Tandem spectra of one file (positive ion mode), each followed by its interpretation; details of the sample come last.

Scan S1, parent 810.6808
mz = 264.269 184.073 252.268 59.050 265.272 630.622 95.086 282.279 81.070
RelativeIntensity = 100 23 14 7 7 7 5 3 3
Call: Fragments are those of a hexosylceramide. Mass fits HexCer 18:1;O2/24:1, C48H91NO8, as [M+H]+. RT = 9.7 min.
Annotated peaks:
- m/z 264.269 C18H34N+
- m/z 252.268 C17H34N+
- m/z 95.086 C7H11+
- m/z 59.050 C3H7O+

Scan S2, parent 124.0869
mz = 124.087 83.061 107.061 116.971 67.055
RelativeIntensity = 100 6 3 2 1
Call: Ion formula C6H10N3+; adduct and structure open. RT = 10.0 min.
Annotated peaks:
- m/z 124.087 C6H10N3+ precursor
- m/z 107.061 C6H7N2+
- m/z 83.061 C4H7N2+
- m/z 67.055 C5H7+

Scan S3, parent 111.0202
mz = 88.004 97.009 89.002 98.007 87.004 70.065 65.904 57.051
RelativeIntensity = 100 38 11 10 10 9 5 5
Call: Unknown. RT = 10.1 min

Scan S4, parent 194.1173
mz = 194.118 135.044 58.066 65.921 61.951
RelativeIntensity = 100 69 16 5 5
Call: C11H16NO2+; most likely C11H15NO2 as [M+H]+. No structure assigned. RT = 10.1 min.
Annotated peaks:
- m/z 194.118 C11H16NO2+ precursor
- m/z 135.044 C8H7O2+
- m/z 58.066 C3H8N+
Possible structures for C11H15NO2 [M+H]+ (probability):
- 1,3-Benzodioxolylbutanamine, CCC(N)Cc1ccc2c(c1)OCO2: 22%
- 3-[[ethyl(methyl)amino]methyl]benzoic acid, CCN(C)Cc1cccc(C(=O)O)c1: 4%
- CNC(C)Cc1cccc(C(=O)O)c1 (in silico): 3%
- not listed: 71%

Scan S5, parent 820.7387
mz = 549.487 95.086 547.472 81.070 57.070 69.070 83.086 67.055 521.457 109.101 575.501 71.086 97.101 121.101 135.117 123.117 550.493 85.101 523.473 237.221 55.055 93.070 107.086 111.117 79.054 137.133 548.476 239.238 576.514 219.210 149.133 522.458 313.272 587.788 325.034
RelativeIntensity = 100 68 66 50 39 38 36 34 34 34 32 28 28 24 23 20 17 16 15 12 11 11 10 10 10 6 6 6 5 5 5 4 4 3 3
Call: triacylglycerol; TG 48:2; C51H94O6; [M+NH4]+. RT = 10.2 min.
Annotated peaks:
- m/z 575.501 C37H67O4+
- m/z 549.487 C35H65O4+
- m/z 547.472 C35H63O4+
- m/z 523.473 C33H63O4+
- m/z 521.457 C33H61O4+
- m/z 239.238 C16H31O+
- m/z 237.221 C16H29O+
- m/z 219.210 C16H27+
- m/z 149.133 C11H17+
- m/z 137.133 C10H17+
- m/z 135.117 C10H15+
- m/z 123.117 C9H15+
- m/z 121.101 C9H13+
- m/z 111.117 C8H15+
- m/z 109.101 C8H13+
- m/z 107.086 C8H11+
- m/z 97.101 C7H13+
- m/z 95.086 C7H11+
- m/z 93.070 C7H9+
- m/z 85.101 C6H13+
- m/z 83.086 C6H11+
- m/z 81.070 C6H9+
- m/z 79.054 C6H7+
- m/z 71.086 C5H11+
- m/z 69.070 C5H9+
- m/z 67.055 C5H7+
- m/z 57.070 C4H9+
- m/z 55.055 C4H7+

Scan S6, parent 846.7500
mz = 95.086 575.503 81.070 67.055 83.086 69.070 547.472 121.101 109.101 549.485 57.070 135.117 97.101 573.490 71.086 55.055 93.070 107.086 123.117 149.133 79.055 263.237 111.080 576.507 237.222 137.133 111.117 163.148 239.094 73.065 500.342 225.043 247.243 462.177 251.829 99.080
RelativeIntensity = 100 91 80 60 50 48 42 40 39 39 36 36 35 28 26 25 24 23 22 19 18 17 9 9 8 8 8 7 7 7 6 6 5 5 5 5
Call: triacylglycerol; TG 50:3; C53H96O6; [M+NH4]+. RT = 10.2 min.
Annotated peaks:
- m/z 575.503 C37H67O4+
- m/z 573.490 C37H65O4+
- m/z 547.472 C35H63O4+
- m/z 263.237 C18H31O+
- m/z 237.222 C16H29O+
- m/z 163.148 C12H19+
- m/z 149.133 C11H17+
- m/z 137.133 C10H17+
- m/z 135.117 C10H15+
- m/z 123.117 C9H15+
- m/z 121.101 C9H13+
- m/z 111.117 C8H15+
- m/z 111.080 C7H11O+
- m/z 109.101 C8H13+
- m/z 107.086 C8H11+
- m/z 99.080 C6H11O+
- m/z 97.101 C7H13+
- m/z 95.086 C7H11+
- m/z 93.070 C7H9+
- m/z 83.086 C6H11+
- m/z 81.070 C6H9+
- m/z 79.055 C6H7+
- m/z 73.065 C4H9O+
- m/z 71.086 C5H11+
- m/z 69.070 C5H9+
- m/z 67.055 C5H7+
- m/z 57.070 C4H9+
- m/z 55.055 C4H7+

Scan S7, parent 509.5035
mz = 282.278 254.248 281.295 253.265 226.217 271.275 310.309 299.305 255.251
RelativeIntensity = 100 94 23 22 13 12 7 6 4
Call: C32H65N2O2+; most likely C32H64N2O2 as [M+H]+. No structure assigned. Class: Fatty Acyls. RT = 10.2 min.
Annotated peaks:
- m/z 310.309 C20H40NO+
- m/z 299.305 C18H39N2O+
- m/z 282.278 C18H36NO+
- m/z 281.295 C18H37N2+
- m/z 271.275 C16H35N2O+
- m/z 254.248 C16H32NO+
- m/z 253.265 C16H33N2+
- m/z 226.217 C14H28NO+
Possible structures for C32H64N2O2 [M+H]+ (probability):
- N-[2-(tetradecanoylamino)ethyl]hexadecanamide, CCCCCCCCCCCCCCCC(=O)NCCNC(=O)CCCCCCCCCCCCC: 50%
- not listed: 50%

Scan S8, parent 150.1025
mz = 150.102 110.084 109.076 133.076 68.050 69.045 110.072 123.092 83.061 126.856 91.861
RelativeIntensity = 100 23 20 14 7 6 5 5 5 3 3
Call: Ion formula C8H12N3+; adduct and structure open. RT = 10.2 min.
Annotated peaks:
- m/z 150.102 C8H12N3+ precursor
- m/z 133.076 C8H9N2+
- m/z 123.092 C7H11N2+
- m/z 110.072 C5H8N3+
- m/z 109.076 C6H9N2+
- m/z 83.061 C4H7N2+
- m/z 69.045 C3H5N2+
- m/z 68.050 C4H6N+

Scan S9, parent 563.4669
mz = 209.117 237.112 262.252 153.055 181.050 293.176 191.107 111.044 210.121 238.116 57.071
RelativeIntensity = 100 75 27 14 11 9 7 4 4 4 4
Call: Ion formula C35H63O5+; adduct and structure open. RT = 10.3 min.
Annotated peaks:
- m/z 293.176 C17H25O4+
- m/z 237.112 C13H17O4+
- m/z 209.117 C12H17O3+
- m/z 191.107 C12H15O2+
- m/z 181.050 C9H9O4+
- m/z 153.055 C8H9O3+
- m/z 111.044 C6H7O2+

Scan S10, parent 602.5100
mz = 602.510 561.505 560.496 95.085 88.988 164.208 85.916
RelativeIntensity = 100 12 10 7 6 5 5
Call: Unassigned. RT = 10.3 min

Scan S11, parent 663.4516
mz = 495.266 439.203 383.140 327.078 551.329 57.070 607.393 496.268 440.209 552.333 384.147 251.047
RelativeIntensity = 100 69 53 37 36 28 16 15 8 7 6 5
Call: Unassigned. RT = 10.4 min

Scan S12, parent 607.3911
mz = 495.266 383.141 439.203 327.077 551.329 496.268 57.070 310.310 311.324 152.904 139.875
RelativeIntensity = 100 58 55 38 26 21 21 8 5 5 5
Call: C38H56O4P+; most likely C38H55O4P as [M+H]+. No structure assigned. Class: Organic phosphoric acids and derivatives. RT = 10.5 min.
Annotated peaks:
- m/z 551.329 C34H48O4P+
- m/z 495.266 C30H40O4P+
- m/z 439.203 C26H32O4P+
- m/z 383.141 C22H24O4P+
- m/z 327.077 C18H16O4P+
- m/z 57.070 C4H9+
Possible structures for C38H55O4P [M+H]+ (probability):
- CC(C)(C)c1ccc(OP(=O)(Oc2ccc(C(C)(C)C)cc2C(C)(C)C)Oc2ccc(C(C)(C)C)cc2C(C)(C)C)cc1 (in silico): 15%
- (2-tert-butylphenyl) bis(2,4-ditert-butylphenyl) phosphate, CC(C)(C)c1ccc(OP(=O)(Oc2ccccc2C(C)(C)C)Oc2ccc(C(C)(C)C)cc2C(C)(C)C)c(C(C)(C)C)c1: 14%
- not listed: 71%

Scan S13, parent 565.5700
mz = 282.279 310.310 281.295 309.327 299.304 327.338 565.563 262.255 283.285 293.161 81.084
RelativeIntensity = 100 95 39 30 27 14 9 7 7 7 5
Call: Not annotated. RT = 10.6 min

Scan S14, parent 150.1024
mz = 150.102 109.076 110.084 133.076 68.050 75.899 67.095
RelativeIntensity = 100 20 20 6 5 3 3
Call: Ion formula C8H12N3+; adduct and structure open. RT = 10.8 min.
Annotated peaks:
- m/z 150.102 C8H12N3+ precursor
- m/z 133.076 C8H9N2+
- m/z 109.076 C6H9N2+
- m/z 68.050 C4H6N+

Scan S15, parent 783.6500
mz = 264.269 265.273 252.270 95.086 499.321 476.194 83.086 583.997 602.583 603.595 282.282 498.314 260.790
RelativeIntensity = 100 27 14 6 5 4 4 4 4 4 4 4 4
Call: Not annotated. RT = 10.9 min

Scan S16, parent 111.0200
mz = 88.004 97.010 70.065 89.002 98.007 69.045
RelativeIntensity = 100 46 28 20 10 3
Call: No confident match or formula. RT = 11.1 min

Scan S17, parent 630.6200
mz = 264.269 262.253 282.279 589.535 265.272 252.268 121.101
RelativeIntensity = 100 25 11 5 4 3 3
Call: [M+H-H2O]+ of Cer 18:1;O2/24:1, C42H81NO3 (rule-based lipid annotation). RT = 11.1 min.
Annotated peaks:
- m/z 282.279 C18H36NO+
- m/z 264.269 C18H34N+
- m/z 262.253 C18H32N+

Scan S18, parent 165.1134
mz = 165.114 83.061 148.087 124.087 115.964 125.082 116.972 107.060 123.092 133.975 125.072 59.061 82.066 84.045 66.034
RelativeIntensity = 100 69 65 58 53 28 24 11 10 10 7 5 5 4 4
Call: Ion formula C8H13N4+; adduct and structure open. RT = 11.2 min.
Annotated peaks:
- m/z 165.114 C8H13N4+ precursor
- m/z 148.087 C8H10N3+
- m/z 125.082 C5H9N4+
- m/z 124.087 C6H10N3+
- m/z 123.092 C7H11N2+
- m/z 107.060 C6H7N2+
- m/z 83.061 C4H7N2+
- m/z 82.066 C5H8N+
- m/z 66.034 C4H4N+
- m/z 59.061 C2H7N2+

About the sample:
Organism or sample type: Mus musculus
Acquired on: Q Exactive
Preparation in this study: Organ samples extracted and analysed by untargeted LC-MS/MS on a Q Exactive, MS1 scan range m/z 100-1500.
Sex: female
Material: brain
Study: ABX 3D Mouse Plates 22-28
Tags: 3DMouse
